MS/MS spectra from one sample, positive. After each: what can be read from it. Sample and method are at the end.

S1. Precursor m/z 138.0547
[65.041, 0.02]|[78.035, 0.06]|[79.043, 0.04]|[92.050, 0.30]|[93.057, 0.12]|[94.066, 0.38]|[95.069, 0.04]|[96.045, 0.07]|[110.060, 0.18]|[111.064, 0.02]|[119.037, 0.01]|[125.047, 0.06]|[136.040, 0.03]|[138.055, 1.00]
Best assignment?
Ion formula C7H8NO2+; adduct and structure open. Likely class: Pyridines and derivatives. It comes off at 0.3 min.
Peak assignments: 92.050: C6H6N+ (loss of CH2O2); 93.057: C6H7N+•; 94.066: C6H8N+ (loss of CO2); 96.045: C5H6NO+ (loss of C2H2O); 110.060: C6H8NO+ (loss of CO); 125.047: C6H7NO2+•; 138.055: C7H8NO2+ precursor

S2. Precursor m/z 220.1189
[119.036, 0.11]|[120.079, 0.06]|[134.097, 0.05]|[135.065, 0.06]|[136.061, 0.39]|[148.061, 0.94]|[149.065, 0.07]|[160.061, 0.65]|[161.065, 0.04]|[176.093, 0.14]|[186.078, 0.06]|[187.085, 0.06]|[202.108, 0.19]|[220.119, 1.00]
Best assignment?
Ion formula C10H14N5O+; adduct and structure open. Likely class: Imidazopyrimidines. It comes off at 0.3 min.
Peak assignments: 119.036: C5H3N4+ (loss of C5H11NO); 136.061: C5H6N5+ (loss of C5H8O); 148.061: C6H6N5+ (loss of C4H8O); 160.061: C7H6N5+ (loss of C3H8O); 176.093: C8H10N5+ (loss of C2H4O); 202.108: C10H12N5+ (loss of H2O)

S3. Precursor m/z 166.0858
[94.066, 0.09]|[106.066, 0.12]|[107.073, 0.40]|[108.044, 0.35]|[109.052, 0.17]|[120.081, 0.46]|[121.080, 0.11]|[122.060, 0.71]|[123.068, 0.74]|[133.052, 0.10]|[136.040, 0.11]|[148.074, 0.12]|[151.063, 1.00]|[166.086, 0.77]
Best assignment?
Ion C9H12NO2+, likely [M+H]+ of C9H11NO2; structure open. It comes off at 0.4 min.
Peak assignments: 94.066: C6H8N+ (loss of C3H4O2); 106.066: C7H8N+ (loss of C2H4O2); 107.073: C7H9N+•; 108.044: C6H6NO+ (loss of C3H6O); 109.052: C6H7NO+•; 120.081: C8H10N+ (loss of CH2O2); 122.060: C7H8NO+ (loss of C2H4O); 123.068: C7H9NO+•; 133.052: C8H7NO+•; 136.040: C7H6NO2+ (loss of C2H6); 151.063: C8H9NO2+•; 166.086: C9H12NO2+ precursor

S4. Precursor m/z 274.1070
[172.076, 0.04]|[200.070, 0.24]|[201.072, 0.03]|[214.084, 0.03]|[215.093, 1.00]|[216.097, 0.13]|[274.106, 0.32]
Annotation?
Ion formula probably C15H16NO4+. It comes off at 0.4 min.
Peak assignments: 200.070: C12H10NO2+ (loss of C3H6O2); 215.093: C13H13NO2+•; 274.106: C15H16NO4+ precursor

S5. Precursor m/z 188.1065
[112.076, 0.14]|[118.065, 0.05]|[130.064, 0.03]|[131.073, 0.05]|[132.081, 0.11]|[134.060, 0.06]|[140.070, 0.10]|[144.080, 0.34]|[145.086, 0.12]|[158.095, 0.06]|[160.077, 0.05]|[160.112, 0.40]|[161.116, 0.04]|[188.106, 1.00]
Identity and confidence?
Ion formula probably C12H14NO+. It comes off at 0.4 min.
Peak assignments: 112.076: C6H10NO+ (loss of C6H4); 118.065: C8H8N+ (loss of C4H6O); 130.064: C9H8N+ (loss of C3H6O); 131.073: C9H9N+•; 132.081: C9H10N+ (loss of C3H4O); 134.060: C8H8NO+ (loss of C4H6); 144.080: C10H10N+ (loss of C2H4O); 158.095: C11H12N+ (loss of CH2O); 160.112: C11H14N+ (loss of CO); 188.106: C12H14NO+ precursor

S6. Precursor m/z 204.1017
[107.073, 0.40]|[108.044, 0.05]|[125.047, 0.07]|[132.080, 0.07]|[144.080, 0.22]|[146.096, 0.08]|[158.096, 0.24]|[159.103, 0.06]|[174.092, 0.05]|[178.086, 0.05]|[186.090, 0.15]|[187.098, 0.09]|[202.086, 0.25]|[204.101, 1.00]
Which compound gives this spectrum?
Ion formula C12H14NO2+; adduct and structure open. It comes off at 0.4 min.
Ranked candidates for C12H13NO2 [M+H]+: Cc1ccc(Cc2ccc(CO)o2)cn1 (in silico) (0.11); other (0.89)
Peak assignments: 107.073: C7H9N+•; 108.044: C6H6NO+ (loss of C6H8O); 125.047: C6H7NO2+•; 132.080: C9H10N+ (loss of C3H4O2); 144.080: C10H10N+ (loss of C2H4O2); 146.096: C10H12N+ (loss of C2H2O2); 158.096: C11H12N+ (loss of CH2O2); 178.086: C10H12NO2+ (loss of C2H2); 186.090: C12H12NO+ (loss of H2O); 187.098: C12H13NO+•; 204.101: C12H14NO2+ precursor

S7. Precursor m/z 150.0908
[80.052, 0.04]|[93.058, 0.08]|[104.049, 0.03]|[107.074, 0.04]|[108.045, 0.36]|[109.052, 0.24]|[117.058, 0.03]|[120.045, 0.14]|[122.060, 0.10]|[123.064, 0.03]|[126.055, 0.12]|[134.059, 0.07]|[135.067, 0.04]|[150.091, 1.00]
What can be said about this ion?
Ion formula C9H12NO+; adduct and structure open. It comes off at 0.4 min.
Peak assignments: 104.049: C7H6N+ (loss of C2H6O); 108.045: C6H6NO+ (loss of C3H6); 109.052: C6H7NO+•; 120.045: C7H6NO+ (loss of C2H6); 122.060: C7H8NO+ (loss of C2H4); 134.059: C8H8NO+ (loss of CH4); 135.067: C8H9NO+•; 150.091: C9H12NO+ precursor

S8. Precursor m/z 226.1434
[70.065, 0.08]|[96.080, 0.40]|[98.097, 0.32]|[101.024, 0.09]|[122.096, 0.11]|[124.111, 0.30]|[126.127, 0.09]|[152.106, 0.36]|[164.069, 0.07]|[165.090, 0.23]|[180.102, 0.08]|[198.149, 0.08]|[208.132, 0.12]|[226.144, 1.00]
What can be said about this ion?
Ion formula C12H20NO3+; adduct and structure open. It comes off at 0.5 min.
Peak assignments: 70.065: C4H8N+ (loss of C8H12O3); 96.080: C6H10N+ (loss of C6H10O3); 98.097: C6H12N+ (loss of C6H8O3); 101.024: C4H5O3+ (loss of C8H15N); 122.096: C8H12N+ (loss of C4H8O3); 124.111: C8H14N+ (loss of C4H6O3); 126.127: C8H16N+ (loss of C4H4O3); 152.106: C9H14NO+ (loss of C3H6O2); 165.090: C10H13O2+ (loss of C2H7NO); 180.102: C10H14NO2+ (loss of C2H6O); 198.149: C11H20NO2+ (loss of CO); 208.132: C12H18NO2+ (loss of H2O); 226.144: C12H20NO3+ precursor

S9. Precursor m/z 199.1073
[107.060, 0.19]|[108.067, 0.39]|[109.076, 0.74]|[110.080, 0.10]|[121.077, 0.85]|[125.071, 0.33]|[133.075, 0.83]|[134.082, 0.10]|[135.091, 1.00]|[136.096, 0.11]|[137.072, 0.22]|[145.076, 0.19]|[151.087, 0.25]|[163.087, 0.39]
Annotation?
Ion C9H15N2O3+, likely [M+H]+ of C9H14N2O3; structure open. Likely class: Diazines. It comes off at 0.5 min.
Ranked candidates for C9H14N2O3 [M+H]+: 2-Methyl-3-(2',3',4'-trihydroxybutyl)pyrazine, Cc1nccnc1CC(O)C(O)CO (0.36); 4-(6-methylpyrazin-2-yl)butane-1,2,3-triol, Cc1cncc(CC(O)C(O)CO)n1 (0.17); other (0.47)
Peak assignments: 107.060: C6H7N2+ (loss of C3H8O3); 108.067: C6H8N2+•; 109.076: C6H9N2+ (loss of C3H6O3); 125.071: C6H9N2O+ (loss of C3H6O2); 133.075: C8H9N2+ (loss of CH6O3); 135.091: C8H11N2+ (loss of CH2O2 + H2O); 137.072: C7H9N2O+ (loss of C2H6O2); 145.076: C9H9N2+ (loss of 3 H2O); 163.087: C9H11N2O+ (loss of 2 H2O)

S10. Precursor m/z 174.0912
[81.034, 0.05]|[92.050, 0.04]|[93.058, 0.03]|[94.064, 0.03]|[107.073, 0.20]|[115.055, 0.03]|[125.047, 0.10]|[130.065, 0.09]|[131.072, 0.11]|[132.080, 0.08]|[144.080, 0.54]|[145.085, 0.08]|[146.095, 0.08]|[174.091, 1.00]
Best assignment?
Ion formula C11H12NO+; adduct and structure open. It comes off at 0.7 min.
Ranked candidates: C[n+]1cccc(Cc2ccco2)c1 as [M]+ (in silico) (0.06); 5-(furan-2-ylmethyl)-2-methylpyridine, Cc1ccc(Cc2ccco2)cn1 as [M+H]+ (0.04); other (0.90)
Peak assignments: 81.034: C5H5O+ (loss of C6H7N); 92.050: C6H6N+ (loss of C5H6O); 94.064: C6H8N+ (loss of C5H4O); 107.073: C7H9N+•; 115.055: C9H7+ (loss of C2H5NO); 130.065: C9H8N+ (loss of C2H4O); 131.072: C9H9N+•; 132.080: C9H10N+ (loss of C2H2O); 144.080: C10H10N+ (loss of CH2O); 174.091: C11H12NO+ precursor

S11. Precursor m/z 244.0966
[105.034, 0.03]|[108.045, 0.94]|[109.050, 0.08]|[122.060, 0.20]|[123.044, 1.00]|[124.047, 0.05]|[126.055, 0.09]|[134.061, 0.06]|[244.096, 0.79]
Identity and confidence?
Ion C14H14NO3+, likely [M+H]+ of C14H13NO3; structure open. It comes off at 0.7 min.
Peak assignments: 108.045: C6H6NO+ (loss of C8H8O2); 122.060: C7H8NO+ (loss of C7H6O2); 123.044: C7H7O2+ (loss of C7H7NO); 126.055: C6H8NO2+ (loss of C8H6O); 244.096: C14H14NO3+ precursor

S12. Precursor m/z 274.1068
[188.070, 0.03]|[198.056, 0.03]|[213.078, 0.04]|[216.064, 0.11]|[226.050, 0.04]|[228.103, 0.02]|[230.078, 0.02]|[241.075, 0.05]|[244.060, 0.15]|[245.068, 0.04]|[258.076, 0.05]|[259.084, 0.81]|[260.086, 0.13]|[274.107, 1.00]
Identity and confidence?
Ion C15H16NO4+, likely [M+H]+ of C15H15NO4; structure open. It comes off at 0.7 min.
Peak assignments: 216.064: C12H10NO3+ (loss of C3H6O); 226.050: C13H8NO3+ (loss of C2H8O); 244.060: C13H10NO4+ (loss of C2H6); 258.076: C14H12NO4+ (loss of CH4); 259.084: C14H13NO4+•; 274.107: C15H16NO4+ precursor

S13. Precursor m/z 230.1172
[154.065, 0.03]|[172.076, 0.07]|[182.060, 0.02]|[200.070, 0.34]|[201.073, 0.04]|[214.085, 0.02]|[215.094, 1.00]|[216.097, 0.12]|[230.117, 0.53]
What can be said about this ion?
Ion C14H16NO2+, likely [M+H]+ of C14H15NO2; structure open. It comes off at 0.7 min.
Peak assignments: 172.076: C11H10NO+ (loss of C3H6O); 200.070: C12H10NO2+ (loss of C2H6); 215.094: C13H13NO2+•; 230.117: C14H16NO2+ precursor

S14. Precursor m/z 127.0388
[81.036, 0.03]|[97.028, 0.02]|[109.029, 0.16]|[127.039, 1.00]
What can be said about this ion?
Ion formula C6H7O3+; adduct and structure open. It comes off at 0.8 min.
Peak assignments: 97.028: C5H5O2+ (loss of CH2O); 109.029: C6H5O2+ (loss of H2O); 127.039: C6H7O3+ precursor

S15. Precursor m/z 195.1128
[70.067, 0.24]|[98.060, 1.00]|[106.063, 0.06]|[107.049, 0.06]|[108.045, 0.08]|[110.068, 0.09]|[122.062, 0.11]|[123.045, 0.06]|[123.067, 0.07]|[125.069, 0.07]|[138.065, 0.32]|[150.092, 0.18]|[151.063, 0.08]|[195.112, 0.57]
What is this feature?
Ion formula C10H15N2O2+; adduct and structure open. It comes off at 0.9 min.
Peak assignments: 98.060: C5H8NO+ (loss of C5H7NO); 107.049: C7H7O+ (loss of C3H8N2O); 108.045: C6H6NO+ (loss of C4H9NO); 150.092: C9H12NO+ (loss of CH3NO); 195.112: C10H15N2O2+ precursor

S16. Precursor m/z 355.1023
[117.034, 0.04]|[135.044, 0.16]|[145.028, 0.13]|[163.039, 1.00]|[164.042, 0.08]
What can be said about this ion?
Neutral formula C16H18O9 ([M+H]+); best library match Chlorogenic Acid, SMILES O=C(C=Cc1ccc(O)c(O)c1)OC1CC(O)(C(=O)O)CC(O)C1O. Alternative with the same formula: Cryptochlorogenic acid (O=C(C=Cc1ccc(O)c(O)c1)OC1C(O)CC(O)(C(=O)O)CC1O). (Organic oxygen compounds / Organooxygen compounds). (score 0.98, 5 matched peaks). It comes off at 0.9 min.
Peak assignments: 117.034: C8H5O+; 135.044: C8H7O2+; 145.028: C9H5O2+; 163.039: C9H7O3+ (loss of C7H12O6)

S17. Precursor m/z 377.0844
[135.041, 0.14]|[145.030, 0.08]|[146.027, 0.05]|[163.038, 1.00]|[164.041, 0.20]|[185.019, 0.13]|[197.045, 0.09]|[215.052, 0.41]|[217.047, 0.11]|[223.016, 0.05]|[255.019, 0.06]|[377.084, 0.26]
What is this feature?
C16H18O9, [M+Na]+: Chlorogenic Acid or an isomer (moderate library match). O=C(C=Cc1ccc(O)c(O)c1)OC1CC(O)(C(=O)O)CC(O)C1O Could also be Cryptochlorogenic acid (O=C(C=Cc1ccc(O)c(O)c1)OC1C(O)CC(O)(C(=O)O)CC1O). Compound class: Organooxygen compounds. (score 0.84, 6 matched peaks). It comes off at 0.9 min.
Peak assignments: 135.041: C6H8NaO2+; 163.038: C9H7O3+; 197.045: C9H9O5+ (loss of C7H9NaO4); 215.052: C7H12NaO6+ (loss of C9H6O3); 377.084: C16H18NaO9+ precursor

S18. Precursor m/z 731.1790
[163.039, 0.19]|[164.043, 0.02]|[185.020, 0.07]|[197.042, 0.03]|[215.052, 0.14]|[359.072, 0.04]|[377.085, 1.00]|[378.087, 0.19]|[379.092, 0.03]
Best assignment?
Ion formula C32H36NaO18+; adduct and structure open. Likely class: Organooxygen compounds. It comes off at 0.9 min.
Peak assignments: 163.039: C9H7O3+; 185.020: C9H6NaO3+; 215.052: C7H12NaO6+; 359.072: C16H16NaO8+

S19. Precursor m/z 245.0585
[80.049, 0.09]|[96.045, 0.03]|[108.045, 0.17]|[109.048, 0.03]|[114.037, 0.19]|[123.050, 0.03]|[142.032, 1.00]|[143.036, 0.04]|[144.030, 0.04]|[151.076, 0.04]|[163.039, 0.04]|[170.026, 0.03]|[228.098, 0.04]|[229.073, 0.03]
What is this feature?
Ion C9H13N2O4S+, likely [M+H]+ of C9H12N2O4S; structure open. Likely class: Carboxylic acids and derivatives. It comes off at 1.0 min.
Ranked candidates for C9H12N2O4S [M+H]+: O=C(O)CNC(=O)C1CSC2CCC(=O)N21 (in silico) (0.10); O=C(O)CNC(=O)C12CCC(=O)N1CCS2 (in silico) (0.05); other (0.85)
Peak assignments: 80.049: C5H6N+ (loss of C4H7NO4S); 108.045: C6H6NO+ (loss of C3H7NO3S); 114.037: C5H8NS+ (loss of C4H5NO4); 142.032: C6H8NOS+ (loss of C3H5NO3); 151.076: C9H11O2+ (loss of H2N2O2S); 163.039: C9H7O3+ (loss of H6N2OS)

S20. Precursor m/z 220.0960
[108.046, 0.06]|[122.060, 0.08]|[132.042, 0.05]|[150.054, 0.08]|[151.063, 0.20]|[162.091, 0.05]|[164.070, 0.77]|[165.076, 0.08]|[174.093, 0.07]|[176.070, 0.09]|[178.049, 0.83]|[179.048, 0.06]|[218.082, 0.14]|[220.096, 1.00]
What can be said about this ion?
Ion formula C12H14NO3+; adduct and structure open. It comes off at 1.0 min.
Peak assignments: 122.060: C7H8NO+ (loss of C5H6O2); 150.054: C8H8NO2+ (loss of C4H6O); 151.063: C8H9NO2+•; 162.091: C10H12NO+ (loss of C2H2O2); 164.070: C9H10NO2+ (loss of C3H4O); 176.070: C10H10NO2+ (loss of C2H4O); 178.049: C9H8NO3+ (loss of C3H6); 220.096: C12H14NO3+ precursor

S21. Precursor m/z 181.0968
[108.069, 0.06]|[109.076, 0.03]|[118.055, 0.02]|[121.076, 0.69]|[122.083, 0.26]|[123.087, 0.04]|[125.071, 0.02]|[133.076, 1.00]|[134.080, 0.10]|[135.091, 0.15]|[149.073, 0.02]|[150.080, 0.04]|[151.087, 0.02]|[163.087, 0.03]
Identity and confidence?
Ion formula C9H13N2O2+; adduct and structure open. It comes off at 1.0 min.
Peak assignments: 121.076: C7H9N2+ (loss of C2H4O2); 122.083: C7H10N2+•; 133.076: C8H9N2+ (loss of CH4O2); 135.091: C8H11N2+ (loss of CH2O2)

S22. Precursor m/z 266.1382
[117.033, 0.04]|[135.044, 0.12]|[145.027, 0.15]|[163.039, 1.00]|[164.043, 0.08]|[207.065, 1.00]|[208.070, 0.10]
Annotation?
C14H20NO4, seen as [M]+. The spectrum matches Caffeoylcholine, C[N+](C)(C)CCOC(=O)C=Cc1ccc(O)c(O)c1 (MSI level 2). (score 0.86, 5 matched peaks). It comes off at 1.1 min.
Peak assignments: 117.033: C8H5O+ (loss of C6H15NO3); 135.044: C8H7O2+ from *C=Cc1ccc(O)c(O)c1; 145.027: C9H5O2+ (loss of C5H15NO2); 163.039: C9H7O3+ caffeoyl acylium; 207.065: C11H11O4+ from *CCOC(=O)C=Cc1ccc(O)c(O)c1

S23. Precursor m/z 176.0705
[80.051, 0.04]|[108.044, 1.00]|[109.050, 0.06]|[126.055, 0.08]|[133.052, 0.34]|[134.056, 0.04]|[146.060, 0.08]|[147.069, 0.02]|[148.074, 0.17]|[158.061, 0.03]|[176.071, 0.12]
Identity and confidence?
Ion formula C10H10NO2+; adduct and structure open. It comes off at 1.2 min.
Peak assignments: 108.044: C6H6NO+ (loss of C4H4O); 126.055: C6H8NO2+ (loss of C4H2); 133.052: C8H7NO+•; 146.060: C9H8NO+ (loss of CH2O); 176.071: C10H10NO2+ precursor

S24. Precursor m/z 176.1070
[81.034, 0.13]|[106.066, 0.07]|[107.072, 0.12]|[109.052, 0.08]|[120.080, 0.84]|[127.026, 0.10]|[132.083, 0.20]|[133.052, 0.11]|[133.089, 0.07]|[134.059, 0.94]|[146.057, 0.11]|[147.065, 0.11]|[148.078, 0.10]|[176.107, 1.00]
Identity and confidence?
Ion formula C11H14NO+; adduct and structure open. It comes off at 1.4 min.
Peak assignments: 81.034: C5H5O+ (loss of C6H9N); 106.066: C7H8N+ (loss of C4H6O); 120.080: C8H10N+ (loss of C3H4O); 133.052: C8H7NO+•; 134.059: C8H8NO+ (loss of C3H6); 176.107: C11H14NO+ precursor

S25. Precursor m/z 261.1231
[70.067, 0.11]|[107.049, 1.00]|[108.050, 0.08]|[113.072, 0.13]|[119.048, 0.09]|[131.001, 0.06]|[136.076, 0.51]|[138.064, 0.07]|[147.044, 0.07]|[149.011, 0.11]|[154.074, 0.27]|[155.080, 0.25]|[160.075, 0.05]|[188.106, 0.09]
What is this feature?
C14H16N2O3, [M+H]+: cyclo(tyrosyl-prolyl) or an isomer (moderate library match). O=C1C(Cc2ccc(O)cc2)N=C(O)C2CCCN12. Class: Carboxylic acids and derivatives. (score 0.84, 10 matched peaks). It comes off at 1.4 min.
Peak assignments: 107.049: C7H7O+ (loss of C7H10N2O2); 119.048: C8H7O+ (loss of C6H10N2O2); 136.076: C8H10NO+ (loss of C6H7NO2); 147.044: C9H7O2+ (loss of C5H10N2O); 154.074: C7H10N2O2+•; 188.106: C12H14NO+ (loss of C2H3NO2)

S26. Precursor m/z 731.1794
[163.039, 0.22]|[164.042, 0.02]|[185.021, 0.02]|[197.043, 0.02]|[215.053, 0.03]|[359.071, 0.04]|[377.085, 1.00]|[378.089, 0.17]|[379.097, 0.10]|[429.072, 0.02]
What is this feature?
Ion formula C32H36NaO18+; adduct and structure open. Likely class: Organooxygen compounds. It comes off at 1.6 min.
Peak assignments: 163.039: C9H7O3+

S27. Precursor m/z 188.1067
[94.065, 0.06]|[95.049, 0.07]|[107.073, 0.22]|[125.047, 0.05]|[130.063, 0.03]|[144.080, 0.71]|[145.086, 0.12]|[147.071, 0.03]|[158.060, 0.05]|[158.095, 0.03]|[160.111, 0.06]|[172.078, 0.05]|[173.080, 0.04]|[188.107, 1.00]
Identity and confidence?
Ion formula C12H14NO+; adduct and structure open. Likely class: Pyridines and derivatives. It comes off at 1.6 min.
Peak assignments: 94.065: C6H8N+ (loss of C6H6O); 95.049: C6H7O+ (loss of C6H7N); 107.073: C7H9N+•; 144.080: C10H10N+ (loss of C2H4O); 158.060: C10H8NO+ (loss of C2H6); 158.095: C11H12N+ (loss of CH2O); 160.111: C11H14N+ (loss of CO); 188.107: C12H14NO+ precursor

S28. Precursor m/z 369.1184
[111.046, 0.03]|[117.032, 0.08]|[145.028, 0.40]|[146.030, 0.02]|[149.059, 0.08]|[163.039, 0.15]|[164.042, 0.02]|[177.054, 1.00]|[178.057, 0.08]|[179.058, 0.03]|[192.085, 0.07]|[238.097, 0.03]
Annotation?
3-O-Feruloylquinic acid, COc1cc(C=CC(=O)OC2CC(O)(C(=O)O)CC(O)C2O)ccc1O or a close isomer (C17H20O9, [M+H]+). Likely class: Organooxygen compounds. It comes off at 1.8 min.
Ranked candidates for C17H20O9 [M+H]+: 3-O-Feruloylquinic acid, COc1cc(C=CC(=O)OC2CC(O)(C(=O)O)CC(O)C2O)ccc1O (0.34); COc1ccc(C=CC(=O)OC2CC(O)(C(=O)O)CC(O)C2O)cc1O (0.08); 4-Feruloylquinic acid, COc1cc(C=CC(=O)OC2C(O)CC(O)(C(=O)O)CC2O)ccc1O (0.04); other (0.54)
Peak assignments: 145.028: C9H5O2+; 149.059: C9H9O2+; 163.039: C9H7O3+; 177.054: C10H9O3+ (loss of C7H12O6)

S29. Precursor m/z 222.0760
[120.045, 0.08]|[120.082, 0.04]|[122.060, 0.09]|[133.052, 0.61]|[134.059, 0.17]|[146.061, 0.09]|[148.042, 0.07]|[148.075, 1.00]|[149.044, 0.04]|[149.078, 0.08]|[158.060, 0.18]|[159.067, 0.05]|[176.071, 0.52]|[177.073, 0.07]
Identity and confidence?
Ion C11H12NO4+, likely [M+H]+ of C11H11NO4; structure open. It comes off at 2.0 min.
Ranked candidates for C11H11NO4 [M+H]+: 1-(4-hydroxyphenyl)-5-oxopyrrolidine-2-carboxylic acid, O=C(O)C1CCC(=O)N1c1ccc(O)cc1 (0.31); O=C(O)C1CCc2ccc(O)cc2NC1=O (0.07); O=C1CCC(C(=O)O)c2cc(O)ccc2N1 (0.04); O=C1CCC(C(=O)O)Nc2ccc(O)cc21 (in silico) (0.03); other (0.55)
Peak assignments: 120.045: C7H6NO+ (loss of C4H6O3); 122.060: C7H8NO+ (loss of C4H4O3); 133.052: C8H7NO+•; 134.059: C8H8NO+ (loss of C3H4O3); 148.075: C9H10NO+ (loss of C2H2O3); 158.060: C10H8NO+ (loss of CH2O2 + H2O); 176.071: C10H10NO2+ (loss of CH2O2)

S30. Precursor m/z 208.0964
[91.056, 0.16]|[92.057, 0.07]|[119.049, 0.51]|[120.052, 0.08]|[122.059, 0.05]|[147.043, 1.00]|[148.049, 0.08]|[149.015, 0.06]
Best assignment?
Ion formula C11H14NO3+; adduct and structure open. Likely class: Cinnamic acids and derivatives. It comes off at 2.0 min.
Peak assignments: 119.049: C8H7O+ (loss of C3H7NO2); 122.059: C7H8NO+ (loss of C4H6O2); 147.043: C9H7O2+ (loss of C2H7NO)

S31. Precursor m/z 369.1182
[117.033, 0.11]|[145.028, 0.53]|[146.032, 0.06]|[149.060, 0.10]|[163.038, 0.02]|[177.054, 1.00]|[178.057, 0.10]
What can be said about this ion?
3-O-Feruloylquinic acid, COc1cc(C=CC(=O)OC2CC(O)(C(=O)O)CC(O)C2O)ccc1O or a close isomer (C17H20O9, [M+H]+). Likely class: Organooxygen compounds. It comes off at 2.3 min.
Ranked candidates for C17H20O9 [M+H]+: 3-O-Feruloylquinic acid, COc1cc(C=CC(=O)OC2CC(O)(C(=O)O)CC(O)C2O)ccc1O (0.34); COc1ccc(C=CC(=O)OC2CC(O)(C(=O)O)CC(O)C2O)cc1O (0.08); 4-Feruloylquinic acid, COc1cc(C=CC(=O)OC2C(O)CC(O)(C(=O)O)CC2O)ccc1O (0.04); other (0.54)
Peak assignments: 117.033: C8H5O+; 145.028: C9H5O2+; 149.060: C9H9O2+; 177.054: C10H9O3+ (loss of C7H12O6)

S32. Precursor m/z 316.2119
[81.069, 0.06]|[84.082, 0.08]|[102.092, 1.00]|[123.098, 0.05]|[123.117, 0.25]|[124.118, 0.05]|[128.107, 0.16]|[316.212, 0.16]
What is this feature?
Ion C16H30NO5+, likely [M+H]+ of C16H29NO5; structure open. Likely class: Fatty Acyls. It comes off at 2.5 min.
Ranked candidates for C16H29NO5 [M+H]+: COC(=O)CCC(=O)OCCN1C(C)(C)CC(O)CC1(C)C (0.11); CC1(C)CC(OC(=O)CCCC(=O)O)CC(C)(C)N1CCO (in silico) (0.03); COC(=O)CCC(=O)OC1CC(C)(C)N(CCO)C(C)(C)C1 (in silico) (0.03); other (0.83)
Peak assignments: 81.069: C6H9+; 102.092: C5H12NO+; 123.117: C9H15+ (loss of C7H15NO5); 128.107: C7H14NO+ (loss of C9H16O4); 316.212: C16H30NO5+ precursor

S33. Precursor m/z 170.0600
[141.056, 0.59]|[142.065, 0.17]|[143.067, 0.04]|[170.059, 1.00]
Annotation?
Ion formula C11H8NO+; adduct and structure open. It comes off at 2.6 min.
Peak assignments: 141.056: C10H7N+•; 142.065: C10H8N+ (loss of CO); 170.059: C11H8NO+ precursor

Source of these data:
Source given for the study: food metagenome
Instrument: maXis
Beverage category: coffee
Extract: ethanol extraction
Method: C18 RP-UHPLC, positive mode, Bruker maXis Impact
Material: Triton Blend Medium; Club med; Fair trade certified; organic
Data set: GFOP beverage
